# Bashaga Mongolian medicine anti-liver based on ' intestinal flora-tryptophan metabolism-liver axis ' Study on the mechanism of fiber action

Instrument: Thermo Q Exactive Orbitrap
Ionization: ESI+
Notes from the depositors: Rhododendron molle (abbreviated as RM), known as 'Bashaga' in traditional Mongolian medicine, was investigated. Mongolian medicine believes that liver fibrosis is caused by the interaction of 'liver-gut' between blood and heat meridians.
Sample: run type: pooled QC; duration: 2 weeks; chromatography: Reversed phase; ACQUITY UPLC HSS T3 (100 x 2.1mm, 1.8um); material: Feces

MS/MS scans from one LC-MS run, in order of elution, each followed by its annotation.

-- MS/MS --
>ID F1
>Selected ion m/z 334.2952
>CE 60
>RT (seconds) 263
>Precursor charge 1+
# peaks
56.0505 0.14 = C3H6N+
57.0708 0.16 = C4H9+
58.0661 0.17 = C3H8N+
72.0816 0.10 = C4H10N+
74.0610 0.11 = C3H8NO+
88.0764 0.94 = C4H10NO+
132.1024 0.20 = C6H14NO2+
242.2483 0.38 = C15H32NO+ (loss of C3H8O3)
286.2738 0.11
334.2951 1.00 = C18H40NO4+ precursor
Interpretation: Composition C18H40NO4+; not identified further. Class: Organonitrogen compounds. Confidence 0.97.

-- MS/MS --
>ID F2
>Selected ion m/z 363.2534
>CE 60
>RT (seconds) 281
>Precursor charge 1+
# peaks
67.0551 0.46 = C5H7+
79.0549 0.51 = C6H7+
81.0706 0.41 = C6H9+
91.0549 0.69 = C7H7+
93.0705 0.43 = C7H9+
105.0704 1.00 = C8H9+
121.1015 0.38 = C9H13+
131.0858 0.33 = C10H11+
159.1171 0.38 = C12H15+
327.2310 0.47
Interpretation: Composition C22H35O4+; not identified further. Confidence 1.00.

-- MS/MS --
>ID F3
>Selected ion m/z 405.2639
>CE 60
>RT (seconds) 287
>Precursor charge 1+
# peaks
55.0552 0.62 = C4H7+
67.0552 0.81 = C5H7+
79.0549 0.61 = C6H7+
81.0707 0.59 = C6H9+
91.0551 0.76 = C7H7+
93.0706 0.76 = C7H9+
95.0862 0.42 = C7H11+
105.0705 1.00 = C8H9+
107.0861 0.47 = C8H11+
119.0858 0.40 = C9H11+
Interpretation: Composition C24H37O5+; not identified further. Confidence 0.99.

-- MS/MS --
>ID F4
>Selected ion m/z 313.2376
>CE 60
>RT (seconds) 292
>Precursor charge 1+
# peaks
55.0188 0.33 = C3H3O+
55.0551 0.85 = C4H7+
67.0551 1.00 = C5H7+
69.0707 0.27 = C5H9+
71.0864 0.57 = C5H11+
79.0550 0.59 = C6H7+
81.0707 0.72 = C6H9+
91.0550 0.42 = C7H7+
93.0705 0.44 = C7H9+
141.1275 0.47 = C9H17O+
Interpretation: Composition C18H33O4+; not identified further. Confidence 1.00.

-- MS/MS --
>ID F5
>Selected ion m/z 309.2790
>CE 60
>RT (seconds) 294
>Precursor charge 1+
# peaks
55.0188 0.29 = C3H3O+
55.0552 0.80 = C4H7+
67.0551 0.79 = C5H7+
69.0707 0.75 = C5H9+
79.0550 0.50 = C6H7+
81.0706 1.00 = C6H9+
91.0550 0.41 = C7H7+
93.0706 0.58 = C7H9+
95.0861 0.70 = C7H11+
111.0808 0.64 = C7H11O+
Interpretation: Composition C20H37O2+; not identified further. Confidence 1.00.

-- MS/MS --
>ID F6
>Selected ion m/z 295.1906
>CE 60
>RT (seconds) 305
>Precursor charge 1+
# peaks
55.0188 0.07 = C3H3O+
55.0552 0.25 = C4H7+
67.0551 0.22 = C5H7+
69.0707 0.08 = C5H9+
79.0551 0.11 = C6H7+
81.0707 0.12 = C6H9+
91.0549 0.06 = C7H7+
95.0498 0.12 = C6H7O+
123.0444 1.00 = C7H7O2+
277.1796 0.09
Interpretation: Likely formula C17H26O4 ([M+H]+, ion C17H27O4+). Confidence 0.95.
Structure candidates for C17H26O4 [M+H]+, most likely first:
- 0.12 O=C(O)CCCCCCCCCCc1cc(O)cc(O)c1 (in silico)
- 0.04 11-(3,4-dihydroxyphenyl)undecanoic acid, O=C(O)CCCCCCCCCCc1ccc(O)c(O)c1
- 0.03 1-(3,5-dihydroxyphenyl)nonan-2-yl acetate, CCCCCCCC(Cc1cc(O)cc(O)c1)OC(C)=O
- 0.81 other

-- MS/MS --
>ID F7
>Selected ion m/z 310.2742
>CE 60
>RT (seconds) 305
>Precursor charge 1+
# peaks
55.0551 0.20 = C4H7+
67.0551 0.37 = C5H7+
79.0550 0.38 = C6H7+
80.0500 0.10 = C5H6N+
81.0706 1.00 = C6H9+
86.0607 0.07 = C4H8NO+
91.0548 0.22 = C7H7+
93.0705 0.14 = C7H9+
95.0861 0.34 = C7H11+
105.0701 0.08 = C8H9+
Interpretation: Composition C19H36NO2+; not identified further. Confidence 0.99.

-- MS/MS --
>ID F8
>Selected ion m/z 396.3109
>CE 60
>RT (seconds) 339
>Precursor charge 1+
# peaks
55.0551 0.05 = C4H7+
68.0502 0.05 = C4H6N+
96.0450 1.00 = C5H6NO+
396.3110 0.27 = C23H42NO4+ precursor
Interpretation: Composition C23H42NO4+; not identified further. Confidence 0.99.

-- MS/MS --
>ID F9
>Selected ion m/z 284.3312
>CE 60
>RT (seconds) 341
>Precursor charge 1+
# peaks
55.0552 0.11 = C4H7+
57.0708 0.57 = C4H9+
60.0454 0.08
67.0551 0.08
69.0707 0.04 = C5H9+
79.0550 0.04
81.0707 0.05
102.1278 0.05 = C6H16N+
186.2219 0.23 = C12H28N+ (loss of C7H14)
284.3312 1.00 = C19H42N+ precursor
Interpretation: Composition C19H42N+; not identified further. Class: Organonitrogen compounds. Confidence 0.99.

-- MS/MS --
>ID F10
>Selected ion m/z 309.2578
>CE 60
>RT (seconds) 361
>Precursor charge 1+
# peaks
67.0552 0.44 = C5H7+
79.0551 0.38 = C6H7+
81.0706 0.54 = C6H9+
91.0549 0.53 = C7H7+
93.0706 0.37 = C7H9+
105.0704 0.73 = C8H9+
107.0862 0.32 = C8H11+
119.0860 0.32 = C9H11+
145.1014 1.00 = C11H13+
309.2578 0.97 = C23H33+ precursor
Interpretation: Composition C23H33+; not identified further. Another ion of the same compound would help confirm this. Confidence 0.96.

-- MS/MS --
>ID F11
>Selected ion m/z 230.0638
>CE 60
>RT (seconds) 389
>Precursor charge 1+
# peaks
115.0545 0.13 = C9H7+
130.0290 0.22
130.0651 0.03 = C9H8N+ (loss of C4H4OS)
140.0496 0.11 = C10H6N+ (loss of C3H6OS)
147.0262 0.04 = C9H7S+ (loss of C4H5NO)
158.0602 0.37 = C10H8NO+ (loss of C3H4S)
169.0522 0.37 = C11H7NO+•
174.0372 0.11 = C10H8NS+ (loss of C3H4O)
202.0323 0.47 = C11H8NOS+ (loss of C2H4)
230.0636 1.00 = C13H12NOS+ precursor
Interpretation: Composition C13H12NOS+; not identified further. Confidence 0.94.

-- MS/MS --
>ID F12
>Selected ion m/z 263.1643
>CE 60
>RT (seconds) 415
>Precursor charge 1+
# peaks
67.0551 0.07 = C5H7+
79.0550 0.14 = C6H7+
81.0707 0.13 = C6H9+
85.0655 0.13 = C5H9O+
91.0550 0.12 = C7H7+
93.0705 0.15 = C7H9+
95.0498 0.05 = C6H7O+
105.0704 0.12 = C8H9+
121.1015 0.11 = C9H13+
149.0964 1.00 = C10H13O+
Interpretation: Composition C16H23O3+; not identified further. Confidence 1.00.

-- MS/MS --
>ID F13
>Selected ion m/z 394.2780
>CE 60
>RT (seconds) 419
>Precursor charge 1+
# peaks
55.0552 0.33 = C4H7+
67.0551 0.47 = C5H7+
69.0708 0.33 = C5H9+
79.0550 0.42 = C6H7+
81.0706 1.00 = C6H9+
91.0549 0.29 = C7H7+
93.0706 0.40 = C7H9+
95.0862 0.50 = C7H11+
107.0860 0.24 = C8H11+
109.1016 0.26 = C8H13+
Interpretation: Likely formula C23H39NO2S ([M+H]+, ion C23H40NO2S+). Class: Prenol lipids. Confidence 0.99.
Structure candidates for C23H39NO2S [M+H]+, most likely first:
- 0.18 S-geranylgeranyl-cysteine, CC(C)=CCCC(C)=CCCC(C)=CCCC(C)=CCSCC(N)C(=O)O
- 0.10 CC(C)=CCCC(C)=CCCC(C)=CCCC(C)=CCNC(CS)C(=O)O
- 0.04 CC(C)=CCCC(C)=CCC(C=C(C)CCC=C(C)C)OC(=O)C(N)CS
- 0.68 other

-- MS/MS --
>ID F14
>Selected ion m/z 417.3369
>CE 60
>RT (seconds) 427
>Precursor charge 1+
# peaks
55.0552 0.71 = C4H7+
67.0550 0.72 = C5H7+
79.0551 0.60 = C6H7+
81.0707 0.62 = C6H9+
91.0549 0.72 = C7H7+
93.0705 1.00 = C7H9+
95.0862 0.81 = C7H11+
105.0704 0.66 = C8H9+
119.0858 0.50 = C9H11+
399.3249 0.51
Interpretation: Composition C27H45O3+; not identified further. Class: Steroids and steroid derivatives. Confidence 1.00.

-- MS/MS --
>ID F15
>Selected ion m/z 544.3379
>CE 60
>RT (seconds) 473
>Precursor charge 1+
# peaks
55.0553 0.15 = C4H7+
59.0501 0.17 = C3H7O+
60.0817 0.11 = C3H10N+
71.0737 0.13
86.0971 0.37 = C5H12N+
104.1074 1.00 = C5H14NO+
146.9819 0.15 = C2H5NaO4P+
282.2564 0.09
338.9628 0.09
485.2594 0.28
Interpretation: Likely formula C26H52NO7P ([M+Na]+, ion C26H52NNaO7P+). Class: Glycerophospholipids. Confidence 0.94.

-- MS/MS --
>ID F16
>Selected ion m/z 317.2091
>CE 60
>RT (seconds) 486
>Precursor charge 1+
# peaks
57.0709 0.07 = C4H9+
59.0501 0.12 = C3H7O+
98.9848 0.11
132.0814 0.07
317.2092 1.00 = C18H30NaO3+ precursor
Interpretation: Likely formula C18H30O3 ([M+Na]+, ion C18H30NaO3+). Another ion of the same compound would help confirm this. Confidence 0.91.

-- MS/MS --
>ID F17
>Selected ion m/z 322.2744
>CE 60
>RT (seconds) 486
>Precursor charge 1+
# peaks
55.0552 0.58 = C4H7+
62.0610 0.99 = C2H8NO+
67.0551 1.00 = C5H7+
69.0707 0.40 = C5H9+
79.0551 0.53 = C6H7+
81.0707 0.73 = C6H9+
83.0862 0.21 = C6H11+
91.0549 0.46 = C7H7+
93.0705 0.37 = C7H9+
95.0862 0.46 = C7H11+
Interpretation: N-acylethanolamine; NAE 18:3; C20H35NO2; [M+H]+. Double-bond position and branching are not determined.

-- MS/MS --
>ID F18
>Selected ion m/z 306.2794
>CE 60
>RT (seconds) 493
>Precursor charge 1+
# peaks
55.0552 0.25 = C4H7+
67.0551 0.37 = C5H7+
69.0707 0.13 = C5H9+
79.0550 0.12 = C6H7+
81.0706 0.21 = C6H9+
85.0528 0.05
95.0862 0.11 = C7H11+
98.0606 0.44 = C5H8NO+
98.0970 0.14 = C6H12N+
306.2790 1.00 = C20H36NO+ precursor
Interpretation: Composition C20H36NO+; not identified further. Confidence 1.00.
Structure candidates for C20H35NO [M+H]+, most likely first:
- 0.29 2-[(8Z,11Z)-heptadeca-8,11-dienyl]-4,5-dihydro-1,3-oxazole, CCCCCC=CCC=CCCCCCCCC1=NCCO1
- 0.71 other

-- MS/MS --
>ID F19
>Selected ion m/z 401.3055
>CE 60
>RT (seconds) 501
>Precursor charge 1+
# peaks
55.0552 0.73 = C4H7+
67.0551 0.91 = C5H7+
79.0549 0.67 = C6H7+
81.0707 0.79 = C6H9+
91.0549 0.87 = C7H7+
93.0706 0.56 = C7H9+
95.0861 0.68 = C7H11+
105.0706 1.00 = C8H9+
119.0859 0.99 = C9H11+
133.1012 0.64 = C10H13+
Interpretation: Composition C26H41O3+; not identified further. Confidence 0.99.

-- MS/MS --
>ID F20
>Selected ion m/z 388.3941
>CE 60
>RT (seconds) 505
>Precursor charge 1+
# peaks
58.0661 0.27 = C3H8N+
65.0395 0.07 = C5H5+
91.0549 1.00 = C7H7+
296.3312 0.11
388.3933 0.34 = C27H50N+ precursor
Interpretation: [M]+ of C27H50N: N-Benzyldimethylstearyl ammonium, CCCCCCCCCCCCCCCCCC[N+](C)(C)Cc1ccccc1, or an isomer much like it. Class: Benzene and substituted derivatives. Confidence 0.96.
Structure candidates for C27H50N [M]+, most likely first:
- 0.96 N-Benzyldimethylstearyl ammonium, CCCCCCCCCCCCCCCCCC[N+](C)(C)Cc1ccccc1
- 0.04 other

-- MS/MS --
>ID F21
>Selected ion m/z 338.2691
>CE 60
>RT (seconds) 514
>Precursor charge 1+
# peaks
55.0552 0.30 = C4H7+
60.0453 0.23 = C2H6NO+
67.0551 1.00 = C5H7+
79.0550 0.24 = C6H7+
81.0706 0.69 = C6H9+
95.0863 0.34 = C7H11+
100.1126 0.21 = C6H14N+
109.1017 0.14 = C8H13+
296.2589 0.17
338.2674 0.21 = C20H36NO3+ precursor
Interpretation: Composition C20H36NO3+; not identified further. Confidence 1.00.
Structure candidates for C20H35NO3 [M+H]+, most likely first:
- 0.33 2-acetamidooctadeca-9,12-dienoic acid, CCCCCC=CCC=CCCCCCCC(NC(C)=O)C(=O)O
- 0.10 [(2S,3R,11E)-2-acetamidohexadeca-11,15-dien-3-yl] acetate, C=CCCC=CCCCCCCCC(OC(C)=O)C(C)NC(C)=O
- 0.57 other

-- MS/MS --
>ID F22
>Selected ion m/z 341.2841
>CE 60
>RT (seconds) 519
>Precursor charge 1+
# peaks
67.0551 0.94 = C5H7+
79.0550 0.61 = C6H7+
81.0706 1.00 = C6H9+
91.0548 0.67 = C7H7+
93.0704 0.70 = C7H9+
95.0861 0.69 = C7H11+
105.0704 0.75 = C8H9+
107.0860 0.52 = C8H11+
323.2731 0.87
341.2842 0.54 = C24H37O+ precursor
Interpretation: Composition C24H37O+; not identified further. Confidence 1.00.

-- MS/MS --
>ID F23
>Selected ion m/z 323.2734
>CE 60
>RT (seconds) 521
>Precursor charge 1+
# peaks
55.0552 0.62 = C4H7+
67.0551 0.72 = C5H7+
79.0550 0.68 = C6H7+
81.0707 0.95 = C6H9+
91.0549 0.76 = C7H7+
93.0705 0.63 = C7H9+
95.0863 0.61 = C7H11+
105.0703 0.64 = C8H9+
107.0861 0.51 = C8H11+
323.2738 1.00 = C24H35+ precursor
Interpretation: Composition C24H35+; not identified further. Another ion of the same compound would help confirm this. Confidence 0.96.

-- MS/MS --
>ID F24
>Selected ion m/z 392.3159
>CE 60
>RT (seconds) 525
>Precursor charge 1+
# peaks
57.0708 0.06 = C4H9+
79.0550 0.04 = C6H7+
95.0497 0.05 = C6H7O+
105.0703 0.08 = C8H9+
107.0496 1.00 = C7H7O+
133.0652 0.08 = C9H9O+
168.1020 0.12 = C9H14NO2+
Interpretation: Likely formula C24H41NO3 ([M+H]+, ion C24H42NO3+). Class: Benzene and substituted derivatives. Confidence 0.96.
Structure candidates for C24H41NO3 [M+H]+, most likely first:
- 0.16 CCCCCCCCCCCCCCC(=O)NC(CO)Cc1ccc(O)cc1 (in silico)
- 0.84 other

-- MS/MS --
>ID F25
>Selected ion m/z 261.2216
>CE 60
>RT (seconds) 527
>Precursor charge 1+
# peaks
55.0552 0.38 = C4H7+
67.0551 0.83 = C5H7+
79.0550 1.00 = C6H7+
81.0706 0.80 = C6H9+
91.0549 0.73 = C7H7+
93.0705 0.86 = C7H9+
95.0861 0.44 = C7H11+
105.0704 0.33 = C8H9+
107.0859 0.40 = C8H11+
261.2217 0.37 = C18H29O+ precursor
Interpretation: Composition C18H29O+; not identified further. Confidence 1.00.

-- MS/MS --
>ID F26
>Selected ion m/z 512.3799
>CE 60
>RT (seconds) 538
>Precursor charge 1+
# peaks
57.0709 0.21 = C4H9+
71.0863 0.12 = C5H11+
73.0292 1.00 = C3H5O2+
85.1018 0.09 = C6H13+
89.0604 0.29 = C4H9O2+
133.0862 0.12 = C6H13O3+
Interpretation: Likely formula C25H50O9 ([M+NH4]+, ion C25H54NO9+). Class: Carboxylic acids and derivatives. Confidence 0.90.
Structure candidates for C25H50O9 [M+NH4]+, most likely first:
- 0.16 CCCCCCCCCCOCCOCCOCCOCCOCCOCCOCCOC=O (in silico)
- 0.84 other

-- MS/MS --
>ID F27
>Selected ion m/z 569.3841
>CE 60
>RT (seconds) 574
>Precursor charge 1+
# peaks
67.0551 0.39 = C5H7+
79.0550 0.46 = C6H7+
81.0706 0.60 = C6H9+
91.0549 0.62 = C7H7+
93.0706 0.62 = C7H9+
95.0861 0.57 = C7H11+
105.0704 1.00 = C8H9+
107.0859 0.43 = C8H11+
119.0858 0.81 = C9H11+
127.0393 0.77
Interpretation: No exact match. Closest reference: carbenoxolone, CC1(C(=O)O)CCC2(C)CCC3(C)C(=CC(=O)C4C5(C)CCC(OC(=O)CCC(=O)O)C(C)(C)C5CCC43C)C2C1 ([M+H]+ 571.3629), shifted by -1.9793 (+CH2 -O). That gives C35H52O6 ([M+H]+). The link is tentative.

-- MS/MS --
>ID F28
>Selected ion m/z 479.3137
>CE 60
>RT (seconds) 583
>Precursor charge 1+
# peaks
55.0551 0.04 = C4H7+
67.0552 0.03 = C5H7+
91.0548 0.13 = C7H7+
95.0861 0.05 = C7H11+
114.0228 0.03
119.0859 0.05 = C9H11+
251.8974 0.04
327.1942 0.27 = C19H28NaO3+
395.2551 0.14
479.3130 1.00 = C29H44NaO4+ precursor
Interpretation: Composition C29H44NaO4+; not identified further. Confidence 0.94.

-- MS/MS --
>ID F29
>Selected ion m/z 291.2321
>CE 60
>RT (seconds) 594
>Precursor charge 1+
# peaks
55.0552 0.37 = C4H7+
67.0551 0.62 = C5H7+
79.0550 1.00 = C6H7+
81.0707 0.55 = C6H9+
91.0549 0.65 = C7H7+
93.0705 0.84 = C7H9+
95.0500 0.31 = C6H7O+
105.0704 0.31 = C8H9+
107.0860 0.39 = C8H11+
135.1171 0.29 = C10H15+
Interpretation: Composition C19H31O2+; not identified further. Class: Fatty Acyls. Confidence 1.00.

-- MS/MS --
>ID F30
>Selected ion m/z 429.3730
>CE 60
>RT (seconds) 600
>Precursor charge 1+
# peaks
55.0552 0.45 = C4H7+
67.0551 0.60 = C5H7+
69.0707 0.52 = C5H9+
79.0550 0.50 = C6H7+
81.0707 1.00 = C6H9+
91.0545 0.45 = C7H7+
93.0704 0.55 = C7H9+
95.0861 0.65 = C7H11+
105.0705 0.46 = C8H9+
429.3731 0.81 = C29H49O2+ precursor
Interpretation: Composition C29H49O2+; not identified further. Class: Steroids and steroid derivatives. Confidence 1.00.
